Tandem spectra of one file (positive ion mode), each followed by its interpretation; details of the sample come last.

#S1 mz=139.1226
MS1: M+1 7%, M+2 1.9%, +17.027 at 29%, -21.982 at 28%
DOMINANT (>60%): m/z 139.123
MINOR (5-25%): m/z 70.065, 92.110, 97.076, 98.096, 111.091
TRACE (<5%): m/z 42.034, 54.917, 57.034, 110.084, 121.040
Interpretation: Composition C8H15N2+; not identified further. Confidence 1.00. Retention 569 s. Collision energy 50.
Peak formulas, by exact mass: m/z 42.034 C2H4N+ (C6H11N lost) | m/z 70.065 C4H8N+ (C4H7N lost) | m/z 97.076 C5H9N2+ (C3H6 lost) | m/z 98.096 C6H12N+ (C2H3N lost) | m/z 111.091 C6H11N2+ (C2H4 lost) | m/z 139.123 C8H15N2+ (precursor)

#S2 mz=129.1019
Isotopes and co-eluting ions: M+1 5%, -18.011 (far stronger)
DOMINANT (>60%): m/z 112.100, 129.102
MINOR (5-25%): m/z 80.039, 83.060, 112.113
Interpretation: Composition C6H13N2O+; not identified further. Confidence 1.00. Retention 570 s. Collision energy 50.
Structure candidates for C6H12N2O [M+H]+, most likely first: 22% 1-oxido-4-aza-1-azoniabicyclo[2.2.2]octane, [O-][N+]12CCN(CC1)CC2 | 4% 6-hydroxy-1,6-diazabicyclo[3.2.1]octane, ON1CN2CCCC1C2 | 74% other
Peak formulas, by exact mass: m/z 83.060 C4H7N2+ (C2H6O lost) | m/z 129.102 C6H13N2O+ (precursor)

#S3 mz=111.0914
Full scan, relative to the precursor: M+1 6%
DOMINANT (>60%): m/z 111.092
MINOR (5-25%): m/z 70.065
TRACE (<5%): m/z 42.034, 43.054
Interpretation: Composition C6H11N2+; not identified further. Confidence 0.99. Retention 570 s. Collision energy 50.
Peak formulas, by exact mass: m/z 42.034 C2H4N+ (C4H7N lost) | m/z 43.054 C3H7+ (C3H4N2 lost) | m/z 70.065 C4H8N+ (C2H3N lost) | m/z 111.092 C6H11N2+ (precursor)

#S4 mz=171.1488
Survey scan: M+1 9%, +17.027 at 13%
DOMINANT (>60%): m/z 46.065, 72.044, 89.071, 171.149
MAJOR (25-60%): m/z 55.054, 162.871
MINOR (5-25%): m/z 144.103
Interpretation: 3-Cyclohexyl-1,1-dimethylurea, CN(C)C(=O)NC1CCCCC1; C9H18N2O, [M+H]+. No standard was run. Class: Organic carbonic acids and derivatives. Confidence 0.90. Retention 570 s. Collision energy 50.
Structure candidates for C9H18N2O [M+H]+, most likely first: 90% 3-Cyclohexyl-1,1-dimethylurea, CN(C)C(=O)NC1CCCCC1 | 10% other
Peak formulas, by exact mass: m/z 46.065 C2H8N+ (C7H11NO lost) | m/z 55.054 C4H7+ (C5H12N2O lost) | m/z 72.044 C3H6NO+ (C6H13N lost) | m/z 89.071 C3H9N2O+ (C6H10 lost) | m/z 171.149 C9H19N2O+ (precursor)

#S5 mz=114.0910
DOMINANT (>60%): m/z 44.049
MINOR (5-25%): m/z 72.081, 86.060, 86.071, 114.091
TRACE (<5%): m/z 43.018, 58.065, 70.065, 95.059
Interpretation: Composition C6H12NO+; not identified further. Confidence 0.97. Retention 570 s. Collision energy 50.
Peak formulas, by exact mass: m/z 43.018 C2H3O+ (C4H9N lost) | m/z 44.049 C2H6N+ (C4H6O lost) | m/z 72.081 C4H10N+ (C2H2O lost) | m/z 86.060 C4H8NO+ (C2H4 lost) | m/z 114.091 C6H12NO+ (precursor)

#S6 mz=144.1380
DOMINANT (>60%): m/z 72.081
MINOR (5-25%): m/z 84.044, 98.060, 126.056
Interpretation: Composition C8H18NO+; not identified further. Confidence 1.00. Retention 571 s. Collision energy 50.
Peak formulas, by exact mass: m/z 72.081 C4H10N+ (C4H8O lost)

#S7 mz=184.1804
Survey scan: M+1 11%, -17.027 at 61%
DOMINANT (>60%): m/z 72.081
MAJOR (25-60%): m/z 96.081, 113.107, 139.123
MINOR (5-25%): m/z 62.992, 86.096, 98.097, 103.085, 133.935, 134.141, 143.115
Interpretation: Composition C10H22N3+; not identified further. Confidence 1.00. Retention 571 s. Collision energy 50.
Peak formulas, by exact mass: m/z 72.081 C4H10N+ (C6H12N2 lost) | m/z 86.096 C5H12N+ (C5H10N2 lost) | m/z 96.081 C6H10N+ (C4H12N2 lost) | m/z 98.097 C6H12N+ (C4H10N2 lost) | m/z 113.107 C6H13N2+ (C4H9N lost) | m/z 139.123 C8H15N2+ (C2H7N lost)

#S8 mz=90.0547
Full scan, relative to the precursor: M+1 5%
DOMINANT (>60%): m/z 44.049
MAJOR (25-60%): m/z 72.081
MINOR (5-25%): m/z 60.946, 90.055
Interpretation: Composition C3H8NO2+; not identified further. Possibly formed in the source. Confidence 1.00. Retention 571 s. Collision energy 50.
Peak formulas, by exact mass: m/z 44.049 C2H6N+ (CH2O2 lost) | m/z 90.055 C3H8NO2+ (precursor)

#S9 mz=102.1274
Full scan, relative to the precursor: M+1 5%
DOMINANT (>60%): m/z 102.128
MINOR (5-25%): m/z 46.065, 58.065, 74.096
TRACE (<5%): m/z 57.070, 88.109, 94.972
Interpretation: Composition C6H16N+; not identified further. Confidence 1.00. Retention 571 s. Collision energy 50.
Peak formulas, by exact mass: m/z 46.065 C2H8N+ (C4H8 lost) | m/z 57.070 C4H9+ (C2H7N lost) | m/z 58.065 C3H8N+ (C3H8 lost) | m/z 74.096 C4H12N+ (C2H4 lost) | m/z 102.128 C6H16N+ (precursor)

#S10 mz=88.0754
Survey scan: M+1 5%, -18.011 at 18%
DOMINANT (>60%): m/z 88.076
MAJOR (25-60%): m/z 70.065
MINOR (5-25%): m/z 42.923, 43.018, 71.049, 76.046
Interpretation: Composition C4H10NO+; not identified further. Possibly formed in the source. Confidence 1.00. Retention 571 s. Collision energy 50.
Peak formulas, by exact mass: m/z 43.018 C2H3O+ (C2H7N lost) | m/z 70.065 C4H8N+ (H2O lost) | m/z 71.049 C4H7O+ (NH3 lost) | m/z 88.076 C4H10NO+ (precursor)

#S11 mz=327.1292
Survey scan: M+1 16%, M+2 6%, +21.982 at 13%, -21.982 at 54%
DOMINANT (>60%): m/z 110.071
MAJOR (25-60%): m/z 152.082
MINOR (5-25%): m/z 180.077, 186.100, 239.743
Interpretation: Ion C13H19N4O6+, likely [M+H]+ of C13H18N4O6; structure open. Class: Carboxylic acids and derivatives. Confidence 0.99. Retention 571 s. Collision energy 50.
Structure candidates for C13H18N4O6 [M+H]+, most likely first: 14% CC(=O)NC(Cc1cnc[nH]1)C(=O)NC(CCC(=O)O)C(=O)O (in silico) | 86% other
Peak formulas, by exact mass: m/z 110.071 C5H8N3+ | m/z 152.082 C7H10N3O+ (C6H9NO5 lost) | m/z 180.077 C8H10N3O2+ (C5H9NO4 lost)

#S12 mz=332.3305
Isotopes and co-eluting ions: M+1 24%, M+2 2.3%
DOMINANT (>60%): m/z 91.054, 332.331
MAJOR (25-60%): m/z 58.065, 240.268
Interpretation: Benzyl-dimethyl-tetradecylammonium, CCCCCCCCCCCCCC[N+](C)(C)Cc1ccccc1 or a close isomer (C23H42N, [M]+). Class: Benzene and substituted derivatives. Confidence 0.97. Retention 572 s. Collision energy 50.
Structure candidates for C23H42N [M]+, most likely first: 97% Benzyl-dimethyl-tetradecylammonium, CCCCCCCCCCCCCC[N+](C)(C)Cc1ccccc1 | 3% other
Peak formulas, by exact mass: m/z 58.065 C3H8N+ | m/z 91.054 C7H7+ | m/z 240.268 C16H34N+ (C7H8 lost) | m/z 332.331 C23H42N+ (precursor)

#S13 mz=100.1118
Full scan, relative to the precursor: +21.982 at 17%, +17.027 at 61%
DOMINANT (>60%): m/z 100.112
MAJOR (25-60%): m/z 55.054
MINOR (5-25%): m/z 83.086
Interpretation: Composition C6H14N+; not identified further. Confidence 1.00. Retention 572 s. Collision energy 50.
Peak formulas, by exact mass: m/z 55.054 C4H7+ (C2H7N lost) | m/z 83.086 C6H11+ (NH3 lost) | m/z 100.112 C6H14N+ (precursor)

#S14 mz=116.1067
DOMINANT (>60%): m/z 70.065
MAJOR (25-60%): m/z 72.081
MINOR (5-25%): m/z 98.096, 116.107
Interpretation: Composition C6H14NO+; not identified further. Confidence 1.00. Retention 572 s. Collision energy 50.
Peak formulas, by exact mass: m/z 70.065 C4H8N+ (C2H6O lost) | m/z 72.081 C4H10N+ (C2H4O lost) | m/z 98.096 C6H12N+ (H2O lost) | m/z 116.107 C6H14NO+ (precursor)

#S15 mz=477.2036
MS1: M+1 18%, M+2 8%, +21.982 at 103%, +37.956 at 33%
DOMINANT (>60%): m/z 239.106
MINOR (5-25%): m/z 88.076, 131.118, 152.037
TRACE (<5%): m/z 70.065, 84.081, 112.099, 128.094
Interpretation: Composition C16H37N4O8S2+; not identified further. Confidence 0.99. Retention 573 s. Collision energy 50.
Peak formulas, by exact mass: m/z 70.065 C4H8N+ | m/z 88.076 C4H10NO+ | m/z 131.118 C6H15N2O+ | m/z 152.037 C4H10NO3S+

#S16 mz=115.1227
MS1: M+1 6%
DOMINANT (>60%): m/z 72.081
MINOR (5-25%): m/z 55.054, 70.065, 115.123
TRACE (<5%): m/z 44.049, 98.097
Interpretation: Ion C6H15N2+, likely [M+H]+ of C6H14N2; structure open. Confidence 0.74. Retention 573 s. Collision energy 50.
Structure candidates for C6H14N2 [M+H]+, most likely first: 5% 2,4,5-trimethylimidazolidine, CC1NC(C)C(C)N1 | 4% 2-methyl-1,3-diazepane, CC1NCCCCN1 | 4% N'-ethenylbutane-1,4-diamine, C=CNCCCCN | 3% 2-(aziridin-1-yl)-2-methylpropan-1-amine, CC(C)(CN)N1CC1 | 84% other
Peak formulas, by exact mass: m/z 44.049 C2H6N+ (C4H9N lost) | m/z 55.054 C4H7+ (C2H8N2 lost) | m/z 70.065 C4H8N+ (C2H7N lost) | m/z 72.081 C4H10N+ (C2H5N lost) | m/z 115.123 C6H15N2+ (precursor)

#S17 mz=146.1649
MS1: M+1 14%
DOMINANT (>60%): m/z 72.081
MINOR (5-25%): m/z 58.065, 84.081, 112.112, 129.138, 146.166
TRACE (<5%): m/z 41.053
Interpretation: Putatively spermidine (C7H19N3, [M+H]+): NCCCCNCCCN. Retention 573 s. Collision energy 50.
Peak formulas, by exact mass: m/z 58.065 C3H8N+ (C4H12N2 lost) | m/z 72.081 C4H10N+ (C3H10N2 lost) | m/z 129.138 C7H17N2+ (NH3 lost) | m/z 146.166 C7H20N3+ (precursor)

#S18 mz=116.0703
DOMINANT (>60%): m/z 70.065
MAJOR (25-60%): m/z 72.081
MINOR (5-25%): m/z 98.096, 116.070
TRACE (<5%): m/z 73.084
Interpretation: Proline, O=C(O)C1CCCN1; C5H9NO2, [M+H]+. No standard was run. Confidence 0.95. Retention 573 s. Collision energy 50.
Structure candidates for C5H9NO2 [M+H]+, most likely first: 95% Proline, O=C(O)C1CCCN1 | 5% other
Peak formulas, by exact mass: m/z 70.065 C4H8N+ pyrrolinium (proline/pyrrolidine immonium) | m/z 72.081 C4H10N+ (CO2 lost) | m/z 116.070 C5H10NO2+ (precursor)

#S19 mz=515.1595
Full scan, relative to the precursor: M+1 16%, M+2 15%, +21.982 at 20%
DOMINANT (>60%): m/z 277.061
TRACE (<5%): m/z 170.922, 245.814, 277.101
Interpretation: Composition C16H36KN4O8S2+; not identified further. This ion alone may not settle the call. Confidence 0.98. Retention 573 s. Collision energy 50.

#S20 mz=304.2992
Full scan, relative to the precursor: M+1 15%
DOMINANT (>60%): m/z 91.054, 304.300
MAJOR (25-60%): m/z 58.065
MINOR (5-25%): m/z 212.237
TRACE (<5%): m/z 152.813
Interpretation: Benzododecinium, CCCCCCCCCCCC[N+](C)(C)Cc1ccccc1 or a close isomer (C21H38N, [M]+). Confidence 0.97. Retention 574 s. Collision energy 50.
Structure candidates for C21H38N [M]+, most likely first: 97% Benzododecinium, CCCCCCCCCCCC[N+](C)(C)Cc1ccccc1 | 3% other
Peak formulas, by exact mass: m/z 58.065 C3H8N+ | m/z 91.054 C7H7+ | m/z 212.237 C14H30N+ (C7H8 lost) | m/z 304.300 C21H38N+ (precursor)

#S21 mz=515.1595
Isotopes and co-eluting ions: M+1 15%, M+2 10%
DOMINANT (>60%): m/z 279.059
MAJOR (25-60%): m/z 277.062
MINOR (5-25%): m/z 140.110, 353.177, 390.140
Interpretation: Composition C16H36KN4O8S2+; not identified further. This ion alone may not settle the call. Confidence 0.95. Retention 574 s. Collision energy 50.
Peak formulas, by exact mass: m/z 353.177 C15H30KN4OS+ (CH6O7S lost)

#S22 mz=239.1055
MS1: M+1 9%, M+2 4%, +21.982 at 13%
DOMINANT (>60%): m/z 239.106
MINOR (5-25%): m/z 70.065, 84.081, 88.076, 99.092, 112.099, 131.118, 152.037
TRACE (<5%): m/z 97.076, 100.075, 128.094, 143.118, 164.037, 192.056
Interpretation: 4-(2-Hydroxyethyl)-1-piperazineethanesulfonic acid, C8H18N2O4S, [M+H]+, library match (level 2). SMILES C1CN(CCS(=O)(=O)[O-])CC[NH+]1CCO. Retention 575 s. Collision energy 50.
Peak formulas, by exact mass: m/z 70.065 C4H8N+ (C4H11NO4S lost) | m/z 84.081 C5H10N+ (C3H9NO4S lost) | m/z 88.076 C4H10NO+ (C4H9NO3S lost) | m/z 97.076 C5H9N2+ (C3H10O4S lost) | m/z 99.092 C5H11N2+ (C3H8O4S lost) | m/z 100.075 C5H10NO+ (C3H9NO3S lost) | m/z 131.118 C6H15N2O+ (C2H4O3S lost) | m/z 143.118 C7H15N2O+ (CH4O3S lost) | m/z 152.037 C4H10NO3S+ (C4H9NO lost) | m/z 164.037 C5H10NO3S+ (C3H9NO lost) | m/z 239.106 C8H19N2O4S+ (precursor)

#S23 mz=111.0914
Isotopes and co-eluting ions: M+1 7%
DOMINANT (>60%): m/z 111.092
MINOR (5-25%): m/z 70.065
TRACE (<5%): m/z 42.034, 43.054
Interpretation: Composition C6H11N2+; not identified further. Confidence 0.99. Retention 575 s. Collision energy 50.
Peak formulas, by exact mass: m/z 42.034 C2H4N+ (C4H7N lost) | m/z 43.054 C3H7+ (C3H4N2 lost) | m/z 70.065 C4H8N+ (C2H3N lost) | m/z 111.092 C6H11N2+ (precursor)

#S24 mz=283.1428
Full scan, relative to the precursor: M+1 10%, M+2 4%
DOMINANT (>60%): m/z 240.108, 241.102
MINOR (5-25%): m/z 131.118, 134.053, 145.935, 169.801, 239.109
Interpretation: Not annotated. Retention 575 s. Collision energy 50.

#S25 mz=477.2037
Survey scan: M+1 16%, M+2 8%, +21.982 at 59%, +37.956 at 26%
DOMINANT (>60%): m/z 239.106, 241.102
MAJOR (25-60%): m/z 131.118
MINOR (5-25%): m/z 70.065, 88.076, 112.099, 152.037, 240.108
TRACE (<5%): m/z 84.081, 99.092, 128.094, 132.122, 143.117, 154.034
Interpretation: Composition C16H37N4O8S2+; not identified further. Class: Diazinanes. Confidence 1.00. Retention 575 s. Collision energy 50.
Peak formulas, by exact mass: m/z 70.065 C4H8N+ | m/z 88.076 C4H10NO+ | m/z 131.118 C6H15N2O+ | m/z 143.117 C7H15N2O+ | m/z 152.037 C4H10NO3S+ | m/z 241.102 C7H17N2O7+

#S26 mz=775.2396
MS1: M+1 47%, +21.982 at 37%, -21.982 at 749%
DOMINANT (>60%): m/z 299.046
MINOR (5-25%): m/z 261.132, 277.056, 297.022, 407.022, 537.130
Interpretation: No confident match or formula. Retention 575 s. Collision energy 50.

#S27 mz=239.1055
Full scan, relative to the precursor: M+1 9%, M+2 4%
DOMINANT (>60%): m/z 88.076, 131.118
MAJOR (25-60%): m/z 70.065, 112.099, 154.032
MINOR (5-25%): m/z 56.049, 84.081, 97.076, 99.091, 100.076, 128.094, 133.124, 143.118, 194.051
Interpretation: Level 3: C8H18N2O4S | [M+H]+ | 4-(2-Hydroxyethyl)-1-piperazineethanesulfonic acid or isomer | O=S(=O)([O-])CCN1CC[NH+](CCO)CC1 May be an in-source fragment of S24. Retention 576 s. Collision energy 50.
Peak formulas, by exact mass: m/z 70.065 C4H8N+ (C4H11NO4S lost) | m/z 84.081 C5H10N+ (C3H9NO4S lost) | m/z 88.076 C4H10NO+ (C4H9NO3S lost) | m/z 97.076 C5H9N2+ (C3H10O4S lost) | m/z 99.091 C5H11N2+ (C3H8O4S lost) | m/z 100.076 C5H10NO+ (C3H9NO3S lost) | m/z 131.118 C6H15N2O+ (C2H4O3S lost) | m/z 143.118 C7H15N2O+ (CH4O3S lost)

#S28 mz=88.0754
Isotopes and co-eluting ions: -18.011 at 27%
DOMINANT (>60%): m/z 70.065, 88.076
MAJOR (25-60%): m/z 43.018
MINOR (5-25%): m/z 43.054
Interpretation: Composition C4H10NO+; not identified further. Possibly formed in the source. Confidence 1.00. Retention 576 s. Collision energy 50.
Peak formulas, by exact mass: m/z 43.018 C2H3O+ (C2H7N lost) | m/z 43.054 C3H7+ (CH3NO lost) | m/z 70.065 C4H8N+ (H2O lost) | m/z 88.076 C4H10NO+ (precursor)

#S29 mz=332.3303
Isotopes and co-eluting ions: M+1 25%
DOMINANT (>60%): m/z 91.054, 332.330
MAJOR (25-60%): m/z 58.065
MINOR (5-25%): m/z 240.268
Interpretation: Composition C23H42N+; not identified further. Class: Benzene and substituted derivatives. Confidence 1.00. Retention 577 s. Collision energy 50.
Peak formulas, by exact mass: m/z 58.065 C3H8N+ | m/z 91.054 C7H7+ | m/z 240.268 C16H34N+ (C7H8 lost) | m/z 332.330 C23H42N+ (precursor)

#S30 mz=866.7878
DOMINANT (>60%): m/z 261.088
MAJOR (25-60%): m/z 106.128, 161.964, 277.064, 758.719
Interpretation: Unknown. Retention 577 s. Collision energy 50.

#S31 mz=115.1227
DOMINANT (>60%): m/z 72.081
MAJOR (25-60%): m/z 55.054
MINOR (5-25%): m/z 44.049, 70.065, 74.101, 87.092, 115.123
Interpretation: Ion C6H15N2+, likely [M+H]+ of C6H14N2; structure open. Confidence 0.74. Retention 578 s. Collision energy 50.
Structure candidates for C6H14N2 [M+H]+, most likely first: 5% 2,4,5-trimethylimidazolidine, CC1NC(C)C(C)N1 | 4% 2-methyl-1,3-diazepane, CC1NCCCCN1 | 4% N'-ethenylbutane-1,4-diamine, C=CNCCCCN | 3% 2-(aziridin-1-yl)-2-methylpropan-1-amine, CC(C)(CN)N1CC1 | 84% other
Peak formulas, by exact mass: m/z 44.049 C2H6N+ (C4H9N lost) | m/z 55.054 C4H7+ (C2H8N2 lost) | m/z 70.065 C4H8N+ (C2H7N lost) | m/z 72.081 C4H10N+ (C2H5N lost) | m/z 87.092 C4H11N2+ (C2H4 lost) | m/z 115.123 C6H15N2+ (precursor)

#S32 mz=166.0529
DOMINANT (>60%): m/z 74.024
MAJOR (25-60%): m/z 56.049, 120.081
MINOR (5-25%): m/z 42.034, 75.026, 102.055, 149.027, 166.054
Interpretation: [M+H]+, C5H11NO3S, CS(=O)CCC(N)C(=O)O, Methionine sulfoxide [level 2]. Retention 579 s. Collision energy 50.
Peak formulas, by exact mass: m/z 56.049 C3H6N+ (C2H6O3S lost) | m/z 74.024 C2H4NO2+ (C3H8OS lost) | m/z 102.055 C4H8NO2+ (CH4OS lost) | m/z 149.027 C5H9O3S+ (NH3 lost) | m/z 166.054 C5H12NO3S+ (precursor)

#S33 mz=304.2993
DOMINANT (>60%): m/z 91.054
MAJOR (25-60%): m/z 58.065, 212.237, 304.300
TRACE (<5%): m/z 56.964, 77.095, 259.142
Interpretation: Benzododecinium, CCCCCCCCCCCC[N+](C)(C)Cc1ccccc1 or a close isomer (C21H38N, [M]+). Confidence 0.97. Retention 579 s. Collision energy 50.
Structure candidates for C21H38N [M]+, most likely first: 97% Benzododecinium, CCCCCCCCCCCC[N+](C)(C)Cc1ccccc1 | 3% other
Peak formulas, by exact mass: m/z 58.065 C3H8N+ | m/z 91.054 C7H7+ | m/z 212.237 C14H30N+ (C7H8 lost) | m/z 304.300 C21H38N+ (precursor)

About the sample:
Organism or sample type: Plasmodium falciparum in human red blood cells
Mass spectrometer: Thermo Orbitrap Exploris 240
This injection: health: infected; material: red blood cells; strain: PfD7-GFP; time: 8 h; treatment: vehicle (DMSO); chromatography: HILIC; Atlantis Premier BEH Z-HILIC (100 x 2.1mm, 1.7um)
Project: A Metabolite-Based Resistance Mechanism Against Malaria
